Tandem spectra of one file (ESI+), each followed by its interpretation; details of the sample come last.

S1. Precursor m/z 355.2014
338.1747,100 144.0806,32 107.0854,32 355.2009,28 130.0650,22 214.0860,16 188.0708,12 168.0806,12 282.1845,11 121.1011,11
Composition C21H27N2O3+; not identified further. Estimated probability 0.97. It comes off at 3.7 min.
Peaks:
  355.2009 C21H27N2O3+ precursor
  338.1747 C21H24NO3+ loss of NH3
  282.1845 C19H24NO+ loss of C2H3NO2
  214.0860 C13H12NO2+ loss of C8H15NO
  188.0708 C11H10NO2+ loss of C10H17NO
  168.0806 C12H10N+ loss of C9H17NO3
  144.0806 C10H10N+
  130.0650 C9H8N+
  107.0854 C8H11+

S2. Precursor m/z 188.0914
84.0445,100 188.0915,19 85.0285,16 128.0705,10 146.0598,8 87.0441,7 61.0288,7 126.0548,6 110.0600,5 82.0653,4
Composition C8H14NO4+; not identified further. Likely class: Organooxygen compounds. Estimated probability 1.00. It comes off at 3.8 min.
Peaks:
  188.0915 C8H14NO4+ precursor
  128.0705 C6H10NO2+ loss of C2H4O2
  126.0548 C6H8NO2+ loss of C2H6O2
  110.0600 C6H8NO+ loss of C2H6O3
  87.0441 C4H7O2+ loss of C4H7NO2
  85.0285 C4H5O2+ loss of C4H9NO2
  84.0445 C4H6NO+ loss of C4H8O3
  82.0653 C5H8N+ loss of C3H6O4
  61.0288 C2H5O2+ loss of C6H9NO2

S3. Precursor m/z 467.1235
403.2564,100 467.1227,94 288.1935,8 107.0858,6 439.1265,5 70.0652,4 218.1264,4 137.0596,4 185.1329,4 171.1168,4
No confident match or formula. It comes off at 3.7 min.

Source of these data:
Source given for the study: environmental samples
Acquired on: Q Exactive
Preparation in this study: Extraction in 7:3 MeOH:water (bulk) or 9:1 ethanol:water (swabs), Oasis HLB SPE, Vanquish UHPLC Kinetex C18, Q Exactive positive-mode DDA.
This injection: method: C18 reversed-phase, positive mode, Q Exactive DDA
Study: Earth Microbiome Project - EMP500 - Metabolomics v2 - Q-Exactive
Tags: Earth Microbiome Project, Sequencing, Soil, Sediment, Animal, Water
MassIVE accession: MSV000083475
